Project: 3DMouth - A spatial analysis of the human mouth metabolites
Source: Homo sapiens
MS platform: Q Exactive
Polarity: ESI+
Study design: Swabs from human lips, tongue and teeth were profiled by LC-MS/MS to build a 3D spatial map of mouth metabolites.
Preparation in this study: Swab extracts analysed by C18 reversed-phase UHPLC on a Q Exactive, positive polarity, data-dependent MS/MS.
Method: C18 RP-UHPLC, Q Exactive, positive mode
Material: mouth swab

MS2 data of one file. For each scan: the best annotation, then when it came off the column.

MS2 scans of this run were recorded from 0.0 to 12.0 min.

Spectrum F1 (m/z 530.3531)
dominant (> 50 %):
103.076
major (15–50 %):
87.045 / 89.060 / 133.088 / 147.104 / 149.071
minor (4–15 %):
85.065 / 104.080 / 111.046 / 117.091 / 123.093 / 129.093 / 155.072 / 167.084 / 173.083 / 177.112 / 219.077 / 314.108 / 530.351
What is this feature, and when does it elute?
Ion formula C24H52NO11+; adduct and structure open. (p = 0.98). Retention time: 4.72 min.
Assigned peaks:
- 530.351: C24H52NO11+ precursor
- 177.112: C8H17O4+
- 129.093: C7H13O2+
- 117.091: C6H13O2+
- 111.046: C6H7O2+
- 103.076: C5H11O2+
- 89.060: C4H9O2+
- 87.045: C4H7O2+
- 85.065: C5H9O+

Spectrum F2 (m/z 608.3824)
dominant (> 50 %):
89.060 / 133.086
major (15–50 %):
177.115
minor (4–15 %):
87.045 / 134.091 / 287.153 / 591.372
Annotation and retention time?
Ion formula C26H58NO14+; adduct and structure open. Likely class: Organooxygen compounds. (p = 0.99). Retention time: 2.68 min.
Assigned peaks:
- 89.060: C4H9O2+
- 87.045: C4H7O2+

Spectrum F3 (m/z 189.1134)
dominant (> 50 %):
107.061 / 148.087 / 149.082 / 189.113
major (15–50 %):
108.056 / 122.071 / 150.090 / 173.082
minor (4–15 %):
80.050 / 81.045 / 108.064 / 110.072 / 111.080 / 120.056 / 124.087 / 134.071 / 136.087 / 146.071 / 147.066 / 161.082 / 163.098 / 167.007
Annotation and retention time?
Ion formula probably C10H13N4+. (p = 0.88). Retention time: 10.82 min.
Assigned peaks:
- 189.113: C10H13N4+ precursor
- 173.082: C9H9N4+ loss of CH4
- 163.098: C8H11N4+ loss of C2H2
- 161.082: C8H9N4+ loss of C2H4
- 149.082: C7H9N4+ loss of C3H4
- 148.087: C8H10N3+ loss of C2H3N
- 147.066: C7H7N4+ loss of C3H6
- 146.071: C8H8N3+ loss of C2H5N
- 136.087: C7H10N3+ loss of C3H3N
- 134.071: C7H8N3+ loss of C3H5N
- 124.087: C6H10N3+ loss of C4H3N
- 122.071: C6H8N3+ loss of C4H5N
- 120.056: C6H6N3+ loss of C4H7N
- 110.072: C5H8N3+ loss of C5H5N
- 108.056: C5H6N3+ loss of C5H7N
- 107.061: C6H7N2+ loss of C4H6N2
- 81.045: C4H5N2+ loss of C6H8N2
- 80.050: C5H6N+ loss of C5H7N3

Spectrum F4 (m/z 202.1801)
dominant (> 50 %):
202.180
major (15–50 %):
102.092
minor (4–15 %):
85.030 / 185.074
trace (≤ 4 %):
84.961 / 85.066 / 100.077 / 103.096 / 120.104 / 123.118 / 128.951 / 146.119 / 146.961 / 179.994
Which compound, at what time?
Ion formula C11H24NO2+; adduct and structure open. (p = 1.00). Retention time: 0.43 min.
Chance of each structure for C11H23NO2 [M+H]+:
- 4-Hydroxy-1-(2-hydroxyethyl)-2,2,6,6-tetramethylpiperidine, CC1(C)CC(O)CC(C)(C)N1CCO, p=0.11
- none of these, p=0.89
Assigned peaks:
- 202.180: C11H24NO2+ precursor
- 146.119: C7H16NO2+ loss of C4H8
- 123.118: C9H15+ loss of C2H9NO2
- 120.104: C5H14NO2+ loss of C6H10
- 102.092: C5H12NO+ loss of C6H12O
- 100.077: C5H10NO+ loss of C6H14O
- 85.066: C5H9O+ loss of C6H15NO
- 85.030: C4H5O2+ loss of C7H19N

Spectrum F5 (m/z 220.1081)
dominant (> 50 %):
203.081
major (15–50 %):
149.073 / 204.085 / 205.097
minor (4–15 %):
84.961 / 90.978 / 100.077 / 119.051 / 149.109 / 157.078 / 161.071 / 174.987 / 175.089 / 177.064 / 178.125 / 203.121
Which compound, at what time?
Ion formula C11H14N3O2+; adduct and structure open. (p = 1.00). Retention time: 1.89 min.
Assigned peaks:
- 203.081: C11H11N2O2+ loss of NH3
- 175.089: C10H11N2O+ loss of CH3NO
- 161.071: C9H9N2O+ loss of C2H5NO
- 157.078: C10H9N2+ loss of CH5NO2
- 119.051: C8H7O+ loss of C3H7N3O
- 100.077: C5H10NO+ loss of C6H4N2O

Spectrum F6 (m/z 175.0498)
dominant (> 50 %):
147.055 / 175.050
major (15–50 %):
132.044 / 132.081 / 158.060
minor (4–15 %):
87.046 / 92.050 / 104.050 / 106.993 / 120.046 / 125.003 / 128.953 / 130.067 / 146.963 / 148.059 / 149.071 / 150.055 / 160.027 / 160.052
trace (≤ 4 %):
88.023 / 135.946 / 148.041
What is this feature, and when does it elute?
Likely formula C9H6N2O2 ([M+H]+, ion C9H7N2O2+). (p = 0.93). Retention time: 2.85 min.
Assigned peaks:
- 175.050: C9H7N2O2+ precursor
- 147.055: C8H7N2O+ loss of CO
- 132.044: C8H6NO+ loss of HNCO
- 120.046: C7H6NO+ loss of C2HNO
- 104.050: C7H6N+ loss of C2HNO2
- 92.050: C6H6N+ loss of C3HNO2

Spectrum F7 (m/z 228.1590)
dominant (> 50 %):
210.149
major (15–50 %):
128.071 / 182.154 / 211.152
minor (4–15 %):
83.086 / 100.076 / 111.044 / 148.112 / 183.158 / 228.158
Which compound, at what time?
Likely formula C12H21NO3 ([M+H]+, ion C12H22NO3+). Likely class: Fatty Acyls. (p = 0.98). Retention time: 3.04 min.
Chance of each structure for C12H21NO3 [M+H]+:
- 6-(cyclohexylamino)-6-oxohexanoic acid, O=C(O)CCCCC(=O)NC1CCCCC1, p=0.24
- none of these, p=0.76
Assigned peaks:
- 228.158: C12H22NO3+ precursor
- 210.149: C12H20NO2+ loss of H2O
- 182.154: C11H20NO+ loss of CH2O2
- 148.112: C10H14N+ loss of C2H8O3
- 128.071: C6H10NO2+ loss of C6H12O
- 111.044: C6H7O2+ loss of C6H15NO
- 100.076: C5H10NO+ loss of C7H12O2
- 83.086: C6H11+ loss of C6H11NO3

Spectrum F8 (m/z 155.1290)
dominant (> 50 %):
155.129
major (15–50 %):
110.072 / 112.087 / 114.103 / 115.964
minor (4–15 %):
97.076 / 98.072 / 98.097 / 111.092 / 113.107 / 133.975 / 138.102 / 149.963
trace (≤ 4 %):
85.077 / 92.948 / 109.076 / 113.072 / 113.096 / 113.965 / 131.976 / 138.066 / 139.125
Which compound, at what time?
Ion formula C7H15N4+; adduct and structure open. (p = 0.94). Retention time: 10.88 min.
Assigned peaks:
- 155.129: C7H15N4+ precursor
- 138.102: C7H12N3+ loss of NH3
- 114.103: C5H12N3+ loss of C2H3N
- 113.107: C6H13N2+ loss of CH2N2
- 112.087: C5H10N3+ loss of C2H5N
- 111.092: C6H11N2+ loss of CH4N2
- 110.072: C5H8N3+ loss of C2H7N
- 109.076: C6H9N2+ loss of CH6N2
- 98.097: C6H12N+ loss of CH3N3
- 98.072: C4H8N3+ loss of C3H7N
- 97.076: C5H9N2+ loss of C2H6N2
- 85.077: C4H9N2+ loss of C3H6N2

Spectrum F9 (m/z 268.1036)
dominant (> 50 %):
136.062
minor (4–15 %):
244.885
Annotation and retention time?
Likely formula C10H13N5O4 ([M+H]+, ion C10H14N5O4+). (p = 0.94). Retention time: 0.46 min.
Chance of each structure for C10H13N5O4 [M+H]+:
- Adenosine, Nc1ncnc2c1ncn2C1OC(CO)C(O)C1O, p=0.30
- none of these, p=0.70
Assigned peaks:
- 136.062: C5H6N5+ loss of C5H8O4

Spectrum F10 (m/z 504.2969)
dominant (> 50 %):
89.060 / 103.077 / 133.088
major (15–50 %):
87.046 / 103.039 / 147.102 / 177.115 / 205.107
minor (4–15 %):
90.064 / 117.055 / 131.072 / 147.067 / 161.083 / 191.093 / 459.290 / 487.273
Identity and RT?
Ion formula C21H46NO12+; adduct and structure open. Likely class: Carboxylic acids and derivatives. (p = 0.99). Retention time: 2.69 min.
Assigned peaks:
- 487.273: C21H43O12+ loss of NH3
- 205.107: C9H17O5+
- 191.093: C8H15O5+
- 147.102: C7H15O3+
- 131.072: C6H11O3+
- 117.055: C5H9O3+
- 103.077: C5H11O2+
- 103.039: C4H7O3+
- 89.060: C4H9O2+
- 87.046: C4H7O2+

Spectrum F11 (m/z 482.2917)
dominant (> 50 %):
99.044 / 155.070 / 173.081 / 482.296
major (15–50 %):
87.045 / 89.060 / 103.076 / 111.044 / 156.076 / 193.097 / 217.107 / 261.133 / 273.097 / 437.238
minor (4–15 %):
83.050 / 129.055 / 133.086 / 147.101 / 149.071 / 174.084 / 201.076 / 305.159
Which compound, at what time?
Ion formula C22H44NO10+; adduct and structure open. (p = 0.94). Retention time: 3.38 min.
Assigned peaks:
- 482.296: C22H44NO10+ precursor
- 437.238: C20H37O10+ loss of C2H7N
- 305.159: C14H25O7+ loss of C8H19NO3
- 261.133: C12H21O6+
- 217.107: C10H17O5+
- 201.076: C9H13O5+
- 173.081: C8H13O4+
- 147.101: C7H15O3+
- 129.055: C6H9O3+
- 111.044: C6H7O2+
- 103.076: C5H11O2+
- 99.044: C5H7O2+
- 89.060: C4H9O2+
- 87.045: C4H7O2+
- 83.050: C5H7O+

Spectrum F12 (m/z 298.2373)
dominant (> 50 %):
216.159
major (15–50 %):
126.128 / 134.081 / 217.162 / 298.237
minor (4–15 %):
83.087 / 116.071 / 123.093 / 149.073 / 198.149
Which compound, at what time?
Ion formula C17H32NO3+; adduct and structure open. (p = 0.97). Retention time: 2.66 min.
Assigned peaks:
- 298.237: C17H32NO3+ precursor
- 216.159: C11H22NO3+ loss of C6H10
- 198.149: C11H20NO2+ loss of C6H12O
- 134.081: C5H12NO3+ loss of C12H20
- 126.128: C8H16N+ loss of C9H16O3
- 116.071: C5H10NO2+ loss of C12H22O
- 83.087: C6H11+

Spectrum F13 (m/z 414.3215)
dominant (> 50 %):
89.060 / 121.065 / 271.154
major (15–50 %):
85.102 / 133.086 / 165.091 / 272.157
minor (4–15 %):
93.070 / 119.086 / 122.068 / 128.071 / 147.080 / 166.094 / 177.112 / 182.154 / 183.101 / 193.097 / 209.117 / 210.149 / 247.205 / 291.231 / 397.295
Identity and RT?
Ion formula C23H44NO5+; adduct and structure open. (p = 1.00). Retention time: 6.87 min.
Assigned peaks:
- 397.295: C23H41O5+ loss of NH3
- 271.154: C14H23O5+ loss of C9H21N
- 210.149: C12H20NO2+
- 209.117: C12H17O3+
- 183.101: C10H15O3+
- 182.154: C11H20NO+
- 165.091: C10H13O2+
- 147.080: C10H11O+
- 121.065: C8H9O+
- 119.086: C9H11+
- 93.070: C7H9+
- 85.102: C6H13+

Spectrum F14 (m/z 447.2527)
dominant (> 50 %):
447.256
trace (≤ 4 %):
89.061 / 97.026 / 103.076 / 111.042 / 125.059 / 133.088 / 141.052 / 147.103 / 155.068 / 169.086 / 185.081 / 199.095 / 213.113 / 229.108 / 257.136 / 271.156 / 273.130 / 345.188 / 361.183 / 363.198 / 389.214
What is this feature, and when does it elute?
Likely formula C20H40O9 ([M+Na]+, ion C20H40NaO9+). Likely class: Organooxygen compounds. (p = 0.96). Retention time: 3.71 min.
Assigned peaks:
- 447.256: C20H40NaO9+ precursor
- 389.214: C17H34NaO8+ loss of C3H6O
- 363.198: C15H32NaO8+ loss of C5H8O
- 361.183: C15H30NaO8+ loss of C5H10O
- 345.188: C15H30NaO7+ loss of C5H10O2
- 273.130: C11H22NaO6+ loss of C9H18O3
- 257.136: C11H22NaO5+ loss of C9H18O4
- 229.108: C11H17O5+
- 213.113: C11H17O4+
- 199.095: C8H16NaO4+
- 185.081: C9H13O4+
- 169.086: C9H13O3+
- 147.103: C7H15O3+
- 141.052: C5H10NaO3+
- 111.042: C4H8NaO2+
- 103.076: C5H11O2+
- 97.026: C3H6NaO2+
- 89.061: C4H9O2+
